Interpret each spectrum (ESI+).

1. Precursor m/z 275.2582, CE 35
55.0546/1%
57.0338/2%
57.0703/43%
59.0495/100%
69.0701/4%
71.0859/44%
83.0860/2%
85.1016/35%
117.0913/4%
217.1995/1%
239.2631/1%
Likely formula C16H34O3 ([M+H]+, ion C16H35O3+). (p = 0.99). RT = 0.8 min.
Ranked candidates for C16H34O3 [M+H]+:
- 1-(1-decoxypropan-2-yloxy)propan-2-ol, CCCCCCCCCCOCC(C)OCC(C)O 0.11
- CC(C)CCCC(C)CCOCC(C)OCC(C)O (in silico) 0.08
- something else 0.81
Annotated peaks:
- 57.0703 C4H9+
- 59.0495 C3H7O+
- 71.0859 C5H11+
- 85.1016 C6H13+ (C10H22O3 lost)

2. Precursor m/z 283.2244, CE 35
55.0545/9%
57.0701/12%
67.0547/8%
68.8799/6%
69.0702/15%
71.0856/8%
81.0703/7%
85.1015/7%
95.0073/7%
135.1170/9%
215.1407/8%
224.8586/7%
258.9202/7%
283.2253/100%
Likely formula C15H32O3 ([M+Na]+, ion C15H32NaO3+). Class: Organooxygen compounds. This ion alone may not settle the call. (p = 0.90). RT = 0.9 min.
Annotated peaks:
- 55.0545 C4H7+
- 57.0701 C4H9+
- 67.0547 C5H7+
- 69.0702 C5H9+
- 71.0856 C5H11+
- 81.0703 C6H9+
- 85.1015 C6H13+ (C9H19NaO3 lost)
- 135.1170 C10H15+ (C5H17NaO3 lost)
- 283.2253 precursor

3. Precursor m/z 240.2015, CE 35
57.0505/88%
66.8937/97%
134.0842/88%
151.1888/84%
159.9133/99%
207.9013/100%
No annotation. RT = 0.7 min

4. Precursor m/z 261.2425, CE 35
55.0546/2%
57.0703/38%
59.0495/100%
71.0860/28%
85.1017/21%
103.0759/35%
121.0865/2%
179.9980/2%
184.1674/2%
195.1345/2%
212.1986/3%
Likely formula C15H32O3 ([M+H]+, ion C15H33O3+). Class: Organooxygen compounds. (p = 0.97). RT = 0.9 min.
Ranked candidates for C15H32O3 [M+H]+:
- 1-[2-(2-methoxyethoxy)ethoxy]decane, CCCCCCCCCCOCCOCCOC 0.45
- something else 0.55
Annotated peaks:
- 57.0703 C4H9+
- 59.0495 C3H7O+
- 71.0860 C5H11+ (C10H22O3 lost)
- 85.1017 C6H13+ (C9H20O3 lost)
- 103.0759 C5H11O2+ (C10H22O lost)

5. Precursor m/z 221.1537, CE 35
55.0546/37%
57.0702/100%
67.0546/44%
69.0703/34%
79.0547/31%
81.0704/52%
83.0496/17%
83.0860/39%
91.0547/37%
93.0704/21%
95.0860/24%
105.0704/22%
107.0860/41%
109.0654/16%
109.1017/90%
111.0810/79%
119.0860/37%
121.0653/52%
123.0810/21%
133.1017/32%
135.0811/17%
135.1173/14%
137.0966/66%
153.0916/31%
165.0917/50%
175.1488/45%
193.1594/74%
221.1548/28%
Ion formula C14H21O2+; adduct and structure open. (p = 1.00). RT = 0.9 min.
Annotated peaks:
- 55.0546 C4H7+ (C10H14O2 lost)
- 57.0702 C4H9+ (C10H12O2 lost)
- 67.0546 C5H7+ (C9H14O2 lost)
- 69.0703 C5H9+ (C9H12O2 lost)
- 79.0547 C6H7+ (C8H14O2 lost)
- 81.0704 C6H9+ (C8H12O2 lost)
- 83.0496 C5H7O+ (C9H14O lost)
- 83.0860 C6H11+ (C8H10O2 lost)
- 91.0547 C7H7+ (C7H14O2 lost)
- 93.0704 C7H9+ (C7H12O2 lost)
- 95.0860 C7H11+ (C7H10O2 lost)
- 105.0704 C8H9+ (C6H12O2 lost)
- 107.0860 C8H11+ (C6H10O2 lost)
- 109.0654 C7H9O+ (C7H12O lost)
- 109.1017 C8H13+ (C6H8O2 lost)
- 111.0810 C7H11O+ (C7H10O lost)
- 119.0860 C9H11+ (C5H10O2 lost)
- 121.0653 C8H9O+ (C6H12O lost)
- 123.0810 C8H11O+ (C6H10O lost)
- 133.1017 C10H13+ (C4H8O2 lost)
- 135.0811 C9H11O+ (C5H10O lost)
- 135.1173 C10H15+ (C4H6O2 lost)
- 137.0966 C9H13O+ (C5H8O lost)
- 153.0916 C9H13O2+ (C5H8 lost)
- 165.0917 C10H13O2+ (C4H8 lost)
- 175.1488 C13H19+ (CH2O2 lost)
- 193.1594 C13H21O+ (CO lost)
- 221.1548 precursor

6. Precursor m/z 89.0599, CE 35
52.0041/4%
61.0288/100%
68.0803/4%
Ion formula C4H9O2+; adduct and structure open. (p = 1.00). RT = 1.0 min.
Annotated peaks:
- 61.0288 C2H5O2+ (C2H4 lost)

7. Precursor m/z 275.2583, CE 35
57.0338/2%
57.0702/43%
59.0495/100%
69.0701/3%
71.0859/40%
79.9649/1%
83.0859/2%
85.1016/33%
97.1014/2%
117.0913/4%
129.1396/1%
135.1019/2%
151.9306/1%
Likely formula C16H34O3 ([M+H]+, ion C16H35O3+). (p = 0.99). RT = 0.8 min.
Ranked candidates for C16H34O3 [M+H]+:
- 1-(1-decoxypropan-2-yloxy)propan-2-ol, CCCCCCCCCCOCC(C)OCC(C)O 0.11
- CC(C)CCCC(C)CCOCC(C)OCC(C)O (in silico) 0.08
- something else 0.81
Annotated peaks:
- 57.0702 C4H9+
- 59.0495 C3H7O+
- 71.0859 C5H11+
- 85.1016 C6H13+ (C10H22O3 lost)

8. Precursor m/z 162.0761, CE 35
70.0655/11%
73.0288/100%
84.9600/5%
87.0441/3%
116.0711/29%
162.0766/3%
Ion formula C6H12NO4+; adduct and structure open. (p = 0.99). RT = 0.8 min.
Annotated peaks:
- 70.0655 C4H8N+ (C2H4O4 lost)
- 73.0288 C3H5O2+ (C3H7NO2 lost)
- 116.0711 C5H10NO2+ (CH2O2 lost)
- 162.0766 precursor

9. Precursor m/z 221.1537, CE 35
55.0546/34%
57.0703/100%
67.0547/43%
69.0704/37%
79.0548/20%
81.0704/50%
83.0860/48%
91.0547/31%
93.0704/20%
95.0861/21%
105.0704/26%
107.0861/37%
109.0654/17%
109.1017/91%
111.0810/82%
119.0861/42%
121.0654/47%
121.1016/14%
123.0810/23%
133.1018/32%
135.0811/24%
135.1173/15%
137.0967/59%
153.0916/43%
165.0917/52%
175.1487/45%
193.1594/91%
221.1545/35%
Ion formula C14H21O2+; adduct and structure open. (p = 1.00). RT = 0.8 min.
Annotated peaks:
- 55.0546 C4H7+ (C10H14O2 lost)
- 57.0703 C4H9+ (C10H12O2 lost)
- 67.0547 C5H7+ (C9H14O2 lost)
- 69.0704 C5H9+ (C9H12O2 lost)
- 79.0548 C6H7+ (C8H14O2 lost)
- 81.0704 C6H9+ (C8H12O2 lost)
- 83.0860 C6H11+ (C8H10O2 lost)
- 91.0547 C7H7+ (C7H14O2 lost)
- 93.0704 C7H9+ (C7H12O2 lost)
- 95.0861 C7H11+ (C7H10O2 lost)
- 105.0704 C8H9+ (C6H12O2 lost)
- 107.0861 C8H11+ (C6H10O2 lost)
- 109.0654 C7H9O+ (C7H12O lost)
- 109.1017 C8H13+ (C6H8O2 lost)
- 111.0810 C7H11O+ (C7H10O lost)
- 119.0861 C9H11+ (C5H10O2 lost)
- 121.0654 C8H9O+ (C6H12O lost)
- 121.1016 C9H13+ (C5H8O2 lost)
- 123.0810 C8H11O+ (C6H10O lost)
- 133.1018 C10H13+ (C4H8O2 lost)
- 135.0811 C9H11O+ (C5H10O lost)
- 135.1173 C10H15+ (C4H6O2 lost)
- 137.0967 C9H13O+ (C5H8O lost)
- 153.0916 C9H13O2+ (C5H8 lost)
- 165.0917 C10H13O2+ (C4H8 lost)
- 175.1487 C13H19+ (CH2O2 lost)
- 193.1594 C13H21O+ (CO lost)
- 221.1545 precursor

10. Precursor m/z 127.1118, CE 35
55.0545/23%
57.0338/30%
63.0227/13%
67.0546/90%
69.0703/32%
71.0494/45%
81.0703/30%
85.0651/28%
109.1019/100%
Likely formula C8H14O ([M+H]+, ion C8H15O+). (p = 0.92). RT = 0.9 min.
Annotated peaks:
- 55.0545 C4H7+ (C4H8O lost)
- 57.0338 C3H5O+ (C5H10 lost)
- 67.0546 C5H7+ (C3H8O lost)
- 69.0703 C5H9+ (C3H6O lost)
- 71.0494 C4H7O+ (C4H8 lost)
- 81.0703 C6H9+ (C2H6O lost)
- 85.0651 C5H9O+ (C3H6 lost)
- 109.1019 C8H13+ (H2O lost)

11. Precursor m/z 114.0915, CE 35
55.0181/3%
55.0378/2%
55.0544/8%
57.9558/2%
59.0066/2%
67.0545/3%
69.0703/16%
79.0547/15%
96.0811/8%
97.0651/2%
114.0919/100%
Ion formula C6H12NO+; adduct and structure open. (p = 1.00). RT = 0.8 min.
Annotated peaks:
- 55.0181 C3H3O+ (C3H9N lost)
- 55.0544 C4H7+ (C2H5NO lost)
- 67.0545 C5H7+ (CH5NO lost)
- 69.0703 C5H9+ (CH3NO lost)
- 79.0547 C6H7+ (H2O + NH3 lost)
- 96.0811 C6H10N+ (H2O lost)
- 97.0651 C6H9O+ (NH3 lost)
- 114.0919 precursor

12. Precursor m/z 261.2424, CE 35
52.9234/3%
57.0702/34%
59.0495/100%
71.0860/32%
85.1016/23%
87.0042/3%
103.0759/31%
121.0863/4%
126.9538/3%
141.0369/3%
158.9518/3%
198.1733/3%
Likely formula C15H32O3 ([M+H]+, ion C15H33O3+). Class: Organooxygen compounds. (p = 0.96). RT = 0.7 min.
Ranked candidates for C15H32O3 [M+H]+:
- 1-[2-(2-methoxyethoxy)ethoxy]decane, CCCCCCCCCCOCCOCCOC 0.45
- something else 0.55
Annotated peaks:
- 57.0702 C4H9+
- 59.0495 C3H7O+
- 71.0860 C5H11+ (C10H22O3 lost)
- 85.1016 C6H13+ (C9H20O3 lost)
- 103.0759 C5H11O2+ (C10H22O lost)

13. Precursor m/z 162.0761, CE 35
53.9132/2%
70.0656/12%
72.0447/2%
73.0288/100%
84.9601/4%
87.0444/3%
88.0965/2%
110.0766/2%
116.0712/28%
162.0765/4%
Ion formula C6H12NO4+; adduct and structure open. (p = 0.99). RT = 0.9 min.
Annotated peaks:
- 70.0656 C4H8N+ (C2H4O4 lost)
- 73.0288 C3H5O2+ (C3H7NO2 lost)
- 116.0712 C5H10NO2+ (CH2O2 lost)
- 162.0765 precursor

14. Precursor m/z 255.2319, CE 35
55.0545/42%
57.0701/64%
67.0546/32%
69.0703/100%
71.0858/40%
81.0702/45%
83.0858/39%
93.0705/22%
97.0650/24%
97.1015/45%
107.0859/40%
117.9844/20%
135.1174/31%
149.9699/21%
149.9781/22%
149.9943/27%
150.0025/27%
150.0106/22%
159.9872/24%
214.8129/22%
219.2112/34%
Ion formula C16H31O2+; adduct and structure open. (p = 1.00). RT = 0.8 min.
Annotated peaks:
- 55.0545 C4H7+
- 57.0701 C4H9+ (C12H22O2 lost)
- 67.0546 C5H7+ (C11H24O2 lost)
- 69.0703 C5H9+ (C11H22O2 lost)
- 71.0858 C5H11+ (C11H20O2 lost)
- 81.0702 C6H9+ (C10H22O2 lost)
- 83.0858 C6H11+ (C10H20O2 lost)
- 93.0705 C7H9+ (C9H22O2 lost)
- 97.0650 C6H9O+ (C10H22O lost)
- 97.1015 C7H13+ (C9H18O2 lost)
- 107.0859 C8H11+ (C8H20O2 lost)
- 135.1174 C10H15+ (C6H16O2 lost)
- 219.2112 C16H27+ (2 H2O lost)

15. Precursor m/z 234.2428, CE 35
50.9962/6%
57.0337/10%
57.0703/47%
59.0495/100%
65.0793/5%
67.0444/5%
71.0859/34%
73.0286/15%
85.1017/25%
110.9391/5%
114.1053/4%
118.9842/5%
Likely formula C13H28O2 ([M+NH4]+, ion C13H32NO2+). Class: Organooxygen compounds. (p = 0.92). RT = 0.9 min.
Annotated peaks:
- 57.0337 C3H5O+ (C10H27NO lost)
- 57.0703 C4H9+ (C9H23NO2 lost)
- 59.0495 C3H7O+ (C10H25NO lost)
- 71.0859 C5H11+ (C8H21NO2 lost)
- 85.1017 C6H13+ (C7H19NO2 lost)

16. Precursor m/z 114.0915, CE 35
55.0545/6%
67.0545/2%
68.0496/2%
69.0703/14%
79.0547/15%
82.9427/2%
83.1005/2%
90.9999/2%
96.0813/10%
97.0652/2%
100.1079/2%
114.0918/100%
Ion formula C6H12NO+; adduct and structure open. (p = 1.00). RT = 0.7 min.
Annotated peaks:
- 55.0545 C4H7+ (C2H5NO lost)
- 67.0545 C5H7+ (CH5NO lost)
- 68.0496 C4H6N+ (C2H6O lost)
- 69.0703 C5H9+ (CH3NO lost)
- 79.0547 C6H7+ (H2O + NH3 lost)
- 96.0813 C6H10N+ (H2O lost)
- 97.0652 C6H9O+ (NH3 lost)
- 114.0918 precursor

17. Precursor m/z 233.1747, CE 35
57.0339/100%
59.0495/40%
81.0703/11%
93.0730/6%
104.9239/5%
Ion formula C12H25O4+; adduct and structure open. (p = 0.98). RT = 0.9 min.
Ranked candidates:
- C=CCOCC(C)OCC(C)OCC(C)O as [M+H]+ 0.05
- Tetrapropylene glycol, CC(O)COC(C)COC(C)COC(C)CO as [M+H-H2O]+ 0.05
- something else 0.90
Annotated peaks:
- 57.0339 C3H5O+ (C9H20O3 lost)
- 59.0495 C3H7O+ (C9H18O3 lost)
- 81.0703 C6H9+ (C6H16O4 lost)

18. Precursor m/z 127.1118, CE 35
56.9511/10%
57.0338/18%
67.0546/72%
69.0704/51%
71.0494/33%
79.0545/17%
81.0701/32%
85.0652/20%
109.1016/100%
Likely formula C8H14O ([M+H]+, ion C8H15O+). (p = 0.92). RT = 1.0 min.
Annotated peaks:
- 57.0338 C3H5O+ (C5H10 lost)
- 67.0546 C5H7+ (C3H8O lost)
- 69.0704 C5H9+ (C3H6O lost)
- 71.0494 C4H7O+ (C4H8 lost)
- 79.0545 C6H7+ (C2H8O lost)
- 81.0701 C6H9+ (C2H6O lost)
- 85.0652 C5H9O+ (C3H6 lost)
- 109.1016 C8H13+ (H2O lost)

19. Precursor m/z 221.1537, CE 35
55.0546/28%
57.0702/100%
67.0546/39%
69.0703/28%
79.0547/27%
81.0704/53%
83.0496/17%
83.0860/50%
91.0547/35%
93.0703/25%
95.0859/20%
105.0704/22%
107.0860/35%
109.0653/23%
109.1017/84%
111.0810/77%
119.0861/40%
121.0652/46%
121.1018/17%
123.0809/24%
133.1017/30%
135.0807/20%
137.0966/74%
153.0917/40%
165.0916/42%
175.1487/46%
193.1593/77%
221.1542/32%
Ion formula C14H21O2+; adduct and structure open. (p = 1.00). RT = 0.8 min.
Annotated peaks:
- 55.0546 C4H7+ (C10H14O2 lost)
- 57.0702 C4H9+ (C10H12O2 lost)
- 67.0546 C5H7+ (C9H14O2 lost)
- 69.0703 C5H9+ (C9H12O2 lost)
- 79.0547 C6H7+ (C8H14O2 lost)
- 81.0704 C6H9+ (C8H12O2 lost)
- 83.0496 C5H7O+ (C9H14O lost)
- 83.0860 C6H11+ (C8H10O2 lost)
- 91.0547 C7H7+ (C7H14O2 lost)
- 93.0703 C7H9+ (C7H12O2 lost)
- 95.0859 C7H11+ (C7H10O2 lost)
- 105.0704 C8H9+ (C6H12O2 lost)
- 107.0860 C8H11+ (C6H10O2 lost)
- 109.0653 C7H9O+ (C7H12O lost)
- 109.1017 C8H13+ (C6H8O2 lost)
- 111.0810 C7H11O+ (C7H10O lost)
- 119.0861 C9H11+ (C5H10O2 lost)
- 121.0652 C8H9O+ (C6H12O lost)
- 121.1018 C9H13+ (C5H8O2 lost)
- 123.0809 C8H11O+ (C6H10O lost)
- 133.1017 C10H13+ (C4H8O2 lost)
- 135.0807 C9H11O+ (C5H10O lost)
- 137.0966 C9H13O+ (C5H8O lost)
- 153.0917 C9H13O2+ (C5H8 lost)
- 165.0916 C10H13O2+ (C4H8 lost)
- 175.1487 C13H19+ (CH2O2 lost)
- 193.1593 C13H21O+ (CO lost)
- 221.1542 precursor

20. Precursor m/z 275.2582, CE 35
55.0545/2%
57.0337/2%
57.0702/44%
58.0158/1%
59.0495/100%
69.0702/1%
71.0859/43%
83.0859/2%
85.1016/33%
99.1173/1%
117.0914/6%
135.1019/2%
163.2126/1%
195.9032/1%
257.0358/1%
Likely formula C16H34O3 ([M+H]+, ion C16H35O3+). (p = 0.99). RT = 0.9 min.
Ranked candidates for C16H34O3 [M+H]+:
- 1-(1-decoxypropan-2-yloxy)propan-2-ol, CCCCCCCCCCOCC(C)OCC(C)O 0.11
- CC(C)CCCC(C)CCOCC(C)OCC(C)O (in silico) 0.08
- something else 0.81
Annotated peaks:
- 57.0702 C4H9+
- 59.0495 C3H7O+
- 71.0859 C5H11+
- 85.1016 C6H13+ (C10H22O3 lost)
- 117.0914 C6H13O2+ (C10H22O lost)

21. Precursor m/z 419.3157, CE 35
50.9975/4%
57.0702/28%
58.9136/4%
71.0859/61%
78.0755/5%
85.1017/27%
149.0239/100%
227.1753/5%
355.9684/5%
Formula only (level 4): C26H42O4, [M+H]+. RT = 0.9 min.
Annotated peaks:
- 57.0702 C4H9+
- 71.0859 C5H11+
- 85.1017 C6H13+
- 149.0239 C8H5O3+

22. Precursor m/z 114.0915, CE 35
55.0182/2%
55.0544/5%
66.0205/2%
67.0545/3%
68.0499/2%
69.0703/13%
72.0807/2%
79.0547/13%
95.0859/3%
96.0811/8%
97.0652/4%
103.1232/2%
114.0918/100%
Ion formula C6H12NO+; adduct and structure open. (p = 1.00). RT = 0.9 min.
Annotated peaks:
- 55.0182 C3H3O+ (C3H9N lost)
- 55.0544 C4H7+ (C2H5NO lost)
- 67.0545 C5H7+ (CH5NO lost)
- 68.0499 C4H6N+ (C2H6O lost)
- 69.0703 C5H9+ (CH3NO lost)
- 72.0807 C4H10N+ (C2H2O lost)
- 79.0547 C6H7+ (H2O + NH3 lost)
- 96.0811 C6H10N+ (H2O lost)
- 97.0652 C6H9O+ (NH3 lost)
- 114.0918 precursor

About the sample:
Organism or sample type: Vibrio cholerae
MS platform: Thermo Fusion Orbitrap
Sample: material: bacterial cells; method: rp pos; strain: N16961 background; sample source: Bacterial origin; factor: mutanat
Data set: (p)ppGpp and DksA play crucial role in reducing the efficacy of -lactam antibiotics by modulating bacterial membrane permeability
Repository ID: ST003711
